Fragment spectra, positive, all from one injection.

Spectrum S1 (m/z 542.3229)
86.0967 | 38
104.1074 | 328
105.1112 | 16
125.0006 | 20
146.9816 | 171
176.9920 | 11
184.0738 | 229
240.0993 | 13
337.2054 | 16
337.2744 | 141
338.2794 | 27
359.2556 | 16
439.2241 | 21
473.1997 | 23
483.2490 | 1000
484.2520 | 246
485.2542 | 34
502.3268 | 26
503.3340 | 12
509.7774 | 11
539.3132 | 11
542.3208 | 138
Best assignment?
Fragment formulas: 483.2490 C23H41NaO7P+, 146.9816 C2H5NaO4P+, 104.1074 C5H14NO+. C26H50NNaO7P+; most likely C26H50NO7P as [M+Na]+. No structure assigned. Class: Glycerophospholipids. RT = 6.8 min

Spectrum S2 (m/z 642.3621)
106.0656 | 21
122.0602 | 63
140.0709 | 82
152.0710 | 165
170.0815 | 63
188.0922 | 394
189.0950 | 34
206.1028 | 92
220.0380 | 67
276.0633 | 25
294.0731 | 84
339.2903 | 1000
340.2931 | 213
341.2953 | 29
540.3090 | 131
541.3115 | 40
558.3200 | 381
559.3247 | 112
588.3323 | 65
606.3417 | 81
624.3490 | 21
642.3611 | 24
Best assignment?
No annotation. RT = 7.0 min

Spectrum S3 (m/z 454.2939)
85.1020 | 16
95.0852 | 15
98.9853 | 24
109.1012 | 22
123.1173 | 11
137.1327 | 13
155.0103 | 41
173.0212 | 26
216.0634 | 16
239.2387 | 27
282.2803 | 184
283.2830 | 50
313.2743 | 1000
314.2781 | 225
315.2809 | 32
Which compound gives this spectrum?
Main product ions: 313.2743 C19H37O3+, 282.2803 C18H36NO+. lysophosphatidylethanolamine; LPE 16:0; C21H44NO7P; [M+H]+. Branching and the place of the chain on the backbone are not determined. RT = 7.0 min

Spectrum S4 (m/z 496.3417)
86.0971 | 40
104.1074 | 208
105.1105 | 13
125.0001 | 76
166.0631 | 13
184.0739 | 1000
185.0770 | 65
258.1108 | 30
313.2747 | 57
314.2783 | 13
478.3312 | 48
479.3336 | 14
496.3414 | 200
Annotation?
Fragments are those of a lysophosphatidylcholine. Mass fits LPC 16:0, C24H50NO7P, as [M+H]+. RT = 7.0 min

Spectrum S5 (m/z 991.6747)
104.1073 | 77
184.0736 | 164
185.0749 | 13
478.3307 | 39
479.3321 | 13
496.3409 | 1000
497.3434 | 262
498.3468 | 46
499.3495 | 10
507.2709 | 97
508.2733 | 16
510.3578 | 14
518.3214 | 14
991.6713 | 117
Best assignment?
Peaks explained: 184.0736 C5H15NO4P+, 104.1073 C5H14NO+. The ion is C48H101N2O14P2+. RT = 7.0 min

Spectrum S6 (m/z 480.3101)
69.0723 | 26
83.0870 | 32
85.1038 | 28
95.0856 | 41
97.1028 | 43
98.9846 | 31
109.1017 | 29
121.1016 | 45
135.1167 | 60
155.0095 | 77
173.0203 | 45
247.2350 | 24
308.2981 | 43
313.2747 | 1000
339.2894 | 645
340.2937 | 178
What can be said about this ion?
Peaks explained: 339.2894 C21H39O3+, 313.2747 C19H37O3+, 173.0203 C3H10O6P+, 155.0095 C3H8O5P+, 135.1167 C10H15+, 121.1016 C9H13+. LPE 18:1, C23H46NO7P, [M+H]+; lysophosphatidylethanolamine by its class-specific fragments. The chain is known only by its carbons and double bonds. RT = 7.0 min

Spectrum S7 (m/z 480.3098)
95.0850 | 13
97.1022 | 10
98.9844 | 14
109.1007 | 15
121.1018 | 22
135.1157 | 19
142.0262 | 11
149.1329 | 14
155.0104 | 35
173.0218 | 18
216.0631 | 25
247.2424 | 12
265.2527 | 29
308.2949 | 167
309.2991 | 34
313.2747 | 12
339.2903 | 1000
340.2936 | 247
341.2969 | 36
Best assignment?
Peaks explained: 339.2903 C21H39O3+, 308.2949 C20H38NO+. lysophosphatidylethanolamine; LPE 18:1; C23H46NO7P; [M+H]+. RT = 7.1 min

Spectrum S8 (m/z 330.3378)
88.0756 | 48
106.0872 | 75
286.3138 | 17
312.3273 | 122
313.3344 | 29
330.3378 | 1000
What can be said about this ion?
The ion is C20H44NO2+. RT = 7.1 min

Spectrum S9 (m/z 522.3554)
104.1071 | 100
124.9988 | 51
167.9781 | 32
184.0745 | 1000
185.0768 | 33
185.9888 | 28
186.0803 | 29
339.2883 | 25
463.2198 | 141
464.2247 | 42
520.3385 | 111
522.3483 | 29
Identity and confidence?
Assigned ions: 184.0745 C5H15NO4P+, 124.9988 C2H6O4P+, 104.1071 C5H14NO+. Lipid: LPC 18:1 (C26H52NO7P, [M+H]+). The chain is known only by its carbons and double bonds. RT = 7.1 min

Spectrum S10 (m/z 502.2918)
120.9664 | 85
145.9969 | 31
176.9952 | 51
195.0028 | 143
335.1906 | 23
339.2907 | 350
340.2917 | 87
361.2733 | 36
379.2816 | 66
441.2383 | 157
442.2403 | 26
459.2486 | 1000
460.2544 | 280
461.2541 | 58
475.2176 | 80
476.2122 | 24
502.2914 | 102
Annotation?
Main product ions: 459.2486 C21H41NaO7P+, 441.2383 C21H39NaO6P+, 379.2816 C21H40NaO4+, 361.2733 C21H38NaO3+, 339.2907 C21H39O3+, 195.0028 C3H9NaO6P+. LPE 18:1, C23H46NO7P, [M+Na]+ (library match). The chain is known only by its carbons and double bonds. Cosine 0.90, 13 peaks. RT = 7.1 min

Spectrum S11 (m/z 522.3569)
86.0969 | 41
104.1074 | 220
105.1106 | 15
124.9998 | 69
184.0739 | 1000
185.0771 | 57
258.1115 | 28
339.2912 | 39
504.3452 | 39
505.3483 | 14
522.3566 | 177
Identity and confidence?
Fragment formulas: 184.0739 C5H15NO4P+, 124.9998 C2H6O4P+, 104.1074 C5H14NO+, 86.0969 C5H12N+. LPC 18:1, C26H52NO7P, [M+H]+; lysophosphatidylcholine by its class-specific fragments. The chain is known only by its carbons and double bonds. RT = 7.2 min

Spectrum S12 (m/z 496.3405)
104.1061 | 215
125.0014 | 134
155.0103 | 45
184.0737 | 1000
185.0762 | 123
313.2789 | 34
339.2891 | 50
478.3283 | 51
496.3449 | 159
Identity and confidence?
Assigned ions: 184.0737 C5H15NO4P+, 125.0014 C2H6O4P+, 104.1061 C5H14NO+. Fragments are those of a lysophosphatidylcholine. Mass fits LPC 16:0, C24H50NO7P, as [M+H]+. RT = 7.2 min

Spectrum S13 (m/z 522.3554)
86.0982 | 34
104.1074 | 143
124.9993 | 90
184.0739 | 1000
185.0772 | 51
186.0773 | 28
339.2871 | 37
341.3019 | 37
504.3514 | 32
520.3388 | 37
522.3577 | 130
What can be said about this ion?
Level 3: LPC 18:1 | C26H52NO7P | [M+H]+. The chain is known only by its carbons and double bonds. RT = 7.3 min

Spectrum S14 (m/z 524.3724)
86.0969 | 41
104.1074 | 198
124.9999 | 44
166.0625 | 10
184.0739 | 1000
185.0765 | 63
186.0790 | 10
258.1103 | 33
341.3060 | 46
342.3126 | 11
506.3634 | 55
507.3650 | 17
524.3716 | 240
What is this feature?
Fragment formulas: 506.3634 C26H53NO6P+, 341.3060 C21H41O3+, 184.0739 C5H15NO4P+, 104.1074 C5H14NO+. Level 3: LPC 18:0 | C26H54NO7P | [M+H]+. RT = 7.6 min

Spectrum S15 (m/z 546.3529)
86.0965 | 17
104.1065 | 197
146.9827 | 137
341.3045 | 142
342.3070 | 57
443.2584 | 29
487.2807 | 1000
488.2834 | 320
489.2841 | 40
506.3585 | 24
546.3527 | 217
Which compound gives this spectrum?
Main product ions: 487.2807 C23H45NaO7P+, 341.3045 C21H41O3+, 146.9827 C2H5NaO4P+, 104.1065 C5H14NO+, 86.0965 C5H12N+. [M+Na]+ of LPC 18:0, C26H54NO7P; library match, given at the level the spectrum supports. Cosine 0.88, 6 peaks. RT = 7.6 min

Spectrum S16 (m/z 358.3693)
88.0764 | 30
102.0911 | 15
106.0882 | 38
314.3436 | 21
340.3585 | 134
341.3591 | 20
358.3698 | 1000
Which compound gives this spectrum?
Main product ions: 340.3585 C22H46NO+, 314.3436 C20H44NO+. The ion is C22H48NO2+. RT = 7.8 min

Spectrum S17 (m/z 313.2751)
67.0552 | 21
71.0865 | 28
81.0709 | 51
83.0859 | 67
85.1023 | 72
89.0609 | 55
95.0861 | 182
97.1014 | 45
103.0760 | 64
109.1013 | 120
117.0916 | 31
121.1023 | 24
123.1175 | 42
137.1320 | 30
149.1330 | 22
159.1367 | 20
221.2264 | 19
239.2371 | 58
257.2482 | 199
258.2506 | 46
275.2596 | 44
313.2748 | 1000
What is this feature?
Peaks explained: 257.2482 C16H33O2+, 109.1013 C8H13+, 103.0760 C5H11O2+, 95.0861 C7H11+, 85.1023 C6H13+, 83.0859 C6H11+. The ion is C19H37O3+. RT = 8.4 min

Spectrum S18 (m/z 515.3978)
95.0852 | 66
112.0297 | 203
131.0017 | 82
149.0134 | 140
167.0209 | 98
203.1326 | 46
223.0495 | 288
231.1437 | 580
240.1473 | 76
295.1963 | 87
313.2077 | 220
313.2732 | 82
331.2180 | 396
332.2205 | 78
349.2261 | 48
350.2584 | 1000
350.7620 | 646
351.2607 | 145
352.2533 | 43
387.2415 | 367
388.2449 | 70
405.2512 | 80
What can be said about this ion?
Unassigned. RT = 8.4 min

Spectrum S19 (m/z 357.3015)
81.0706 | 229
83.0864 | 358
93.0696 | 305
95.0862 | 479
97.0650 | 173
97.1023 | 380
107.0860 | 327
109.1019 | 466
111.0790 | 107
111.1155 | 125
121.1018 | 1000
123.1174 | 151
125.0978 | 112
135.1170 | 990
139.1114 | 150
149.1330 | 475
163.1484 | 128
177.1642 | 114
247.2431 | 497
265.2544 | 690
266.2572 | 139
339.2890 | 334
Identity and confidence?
Main product ions: 265.2544 C18H33O+, 247.2431 C18H31+, 135.1170 C10H15+, 121.1018 C9H13+. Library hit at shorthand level: MG 18:1 | C21H40O4 | [M+H]+. Double-bond position and branching are not determined. RT = 8.5 min

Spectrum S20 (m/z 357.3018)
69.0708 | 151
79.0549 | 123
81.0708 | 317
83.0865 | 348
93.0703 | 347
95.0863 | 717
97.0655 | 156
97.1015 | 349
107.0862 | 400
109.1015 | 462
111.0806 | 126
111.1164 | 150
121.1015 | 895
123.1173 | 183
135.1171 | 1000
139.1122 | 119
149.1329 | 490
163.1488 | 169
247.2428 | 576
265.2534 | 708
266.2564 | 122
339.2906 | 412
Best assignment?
Fragment formulas: 265.2534 C18H33O+, 247.2428 C18H31+, 149.1329 C11H17+, 135.1171 C10H15+, 121.1015 C9H13+, 95.0863 C7H11+. C21H40O4, seen as [M+H]+: MG 18:1. Double-bond position and branching are not determined. RT = 8.6 min

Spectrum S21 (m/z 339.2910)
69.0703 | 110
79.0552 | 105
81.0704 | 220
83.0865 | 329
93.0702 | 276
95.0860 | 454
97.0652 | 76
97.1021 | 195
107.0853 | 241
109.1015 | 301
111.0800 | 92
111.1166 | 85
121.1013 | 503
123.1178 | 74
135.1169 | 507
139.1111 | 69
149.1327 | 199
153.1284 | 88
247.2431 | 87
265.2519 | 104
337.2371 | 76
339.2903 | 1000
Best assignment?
Fragments: 135.1169 C10H15+, 121.1013 C9H13+, 95.0860 C7H11+, 83.0865 C6H11+. The ion is C21H39O3+. RT = 8.6 min

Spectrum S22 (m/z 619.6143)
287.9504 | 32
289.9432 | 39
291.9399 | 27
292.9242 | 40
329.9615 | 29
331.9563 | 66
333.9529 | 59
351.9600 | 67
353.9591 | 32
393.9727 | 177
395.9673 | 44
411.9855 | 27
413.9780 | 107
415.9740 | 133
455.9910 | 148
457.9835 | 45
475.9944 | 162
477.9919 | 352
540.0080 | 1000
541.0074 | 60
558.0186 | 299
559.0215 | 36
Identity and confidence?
No confident match or formula. RT = 9.4 min

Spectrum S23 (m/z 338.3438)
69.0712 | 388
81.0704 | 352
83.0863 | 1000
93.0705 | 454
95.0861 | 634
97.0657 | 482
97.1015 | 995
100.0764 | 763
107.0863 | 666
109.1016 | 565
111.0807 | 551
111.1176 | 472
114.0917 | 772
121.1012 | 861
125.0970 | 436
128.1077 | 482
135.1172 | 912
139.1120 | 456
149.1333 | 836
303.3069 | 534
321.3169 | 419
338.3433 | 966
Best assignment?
Peaks explained: 135.1172 C10H15+, 121.1012 C9H13+, 97.1015 C7H13+, 83.0863 C6H11+. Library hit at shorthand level: FA 22:1 amide | C22H43NO | [M+H]+. RT = 9.7 min

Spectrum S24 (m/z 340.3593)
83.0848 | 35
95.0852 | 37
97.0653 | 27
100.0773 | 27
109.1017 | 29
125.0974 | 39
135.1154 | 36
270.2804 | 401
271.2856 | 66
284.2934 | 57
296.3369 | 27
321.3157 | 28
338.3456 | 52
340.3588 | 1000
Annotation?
Fragment formulas: 284.2934 C18H38NO+, 270.2804 C17H36NO+, 125.0974 C8H13O+, 95.0852 C7H11+. The ion is C22H46NO+. RT = 9.8 min

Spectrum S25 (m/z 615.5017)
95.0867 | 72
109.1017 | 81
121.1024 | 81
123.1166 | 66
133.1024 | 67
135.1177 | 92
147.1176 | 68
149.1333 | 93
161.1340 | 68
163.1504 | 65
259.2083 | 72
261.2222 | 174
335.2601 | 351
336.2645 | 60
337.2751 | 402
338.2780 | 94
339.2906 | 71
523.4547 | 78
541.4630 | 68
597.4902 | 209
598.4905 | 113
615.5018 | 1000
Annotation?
Main product ions: 337.2751 C21H37O3+, 335.2601 C21H35O3+. Best ion formula, uncertain: C39H67O5+. RT = 9.9 min

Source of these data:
Source given for the study: food metagenome
Acquired on: maXis
Preparation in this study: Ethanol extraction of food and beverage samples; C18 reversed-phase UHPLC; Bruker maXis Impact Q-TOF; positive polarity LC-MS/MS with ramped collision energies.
Extract: ethanol
Method: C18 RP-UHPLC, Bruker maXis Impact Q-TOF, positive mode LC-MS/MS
Material: food and beverage
Title: Global Foodomics dataset 3500
Tags: food
MassIVE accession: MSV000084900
